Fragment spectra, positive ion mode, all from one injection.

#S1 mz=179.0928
large [50-100%]: 137.082 [C6H9N4+]
medium [15-50%]: 95.061 [C5H7N2+]
small [0-15%]: 179.094 [C8H11N4O+ (precursor)]	138.087	120.057	110.073	161.072	161.084	96.065	88.023	164.117	96.046
Interpretation: C8H11N4O+; most likely C8H10N4O as [M+H]+. No structure assigned. Retention time: 0.1 min.

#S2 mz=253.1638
large [50-100%]: 103.076 [C5H11O2+]	89.060 [C4H9O2+]
medium [15-50%]: 209.895	90.977	133.088	147.103 [C7H15O3+]	191.884	209.141	235.874	218.871
small [0-15%]: 149.072	249.889	207.879	177.114 [C8H17O4+]	231.902	219.878	87.045 [C4H7O2+]	248.854	226.956	111.090	155.976	217.109	104.080	90.949	226.926	131.976	121.088
Interpretation: C11H25O6+; most likely C11H24O6 as [M+H]+. No structure assigned. Class: Organooxygen compounds. Retention time: 0.2 min.
Possible structures for C11H24O6 [M+H]+ (probability): 2,5,8,11,14-Pentaoxahexadecan-16-ol, COCCOCCOCCOCCOCCO (11%); none of these (89%)

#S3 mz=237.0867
large [50-100%]: 237.087 [C11H13N2O4+ (precursor)]	193.097 [C10H13N2O2+]
medium [15-50%]: 89.061 [C4H9O2+]
small [0-15%]: 149.072 [C8H9N2O+]	194.103	103.077	121.077 [C7H9N2+]	95.087 [C7H11+]	219.079 [C11H11N2O3+]	175.052 [C9H7N2O2+]	109.943	81.071 [C6H9+]	197.041	85.102
Interpretation: Level 4: C11H13N2O4+. Retention time: 0.1 min.

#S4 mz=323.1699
large [50-100%]: 217.107 [C10H17O5+]	173.081
medium [15-50%]: 155.070	111.044 [C6H7O2+]
small [0-15%]: 218.110	129.055 [C6H9O3+]	199.096	261.133 [C12H21O6+]	101.060 [C5H9O2+]	174.084	156.076	89.061 [C4H9O2+]	83.050	217.078	262.140	127.077	112.048
Interpretation: The ion is C14H27O8+. Class: Fatty Acyls. Retention time: 0.1 min.

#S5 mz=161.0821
large [50-100%]: 161.082 [C8H9N4+ (precursor)]	120.056 [C6H6N3+]	93.045 [C5H5N2+]
medium [15-50%]: 121.064	96.045	119.061 [C7H7N2+]	134.071 [C7H8N3+]	95.061 [C5H7N2+]
small [0-15%]: 79.030 [C4H3N2+]	111.056	92.050 [C6H6N+]	108.056 [C5H6N3+]	107.061 [C6H7N2+]	136.050	105.045 [C6H5N2+]	94.040 [C4H4N3+]	110.060	80.050	94.053	94.048	144.055	146.059	81.045	137.059	122.067	78.034	79.042	121.040	135.075	97.048	80.038	112.051	138.066	135.055
Interpretation: The ion is C8H9N4+. Retention time: 0.1 min.

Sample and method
Organism: Homo sapiens
MS platform: Q Exactive
Study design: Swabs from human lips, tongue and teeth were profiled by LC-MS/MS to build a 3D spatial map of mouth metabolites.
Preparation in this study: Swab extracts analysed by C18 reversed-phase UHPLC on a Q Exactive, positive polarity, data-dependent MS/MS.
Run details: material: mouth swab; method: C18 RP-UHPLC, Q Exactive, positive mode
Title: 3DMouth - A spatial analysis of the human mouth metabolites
Keywords: Human, Swab, Mouth, Teeth
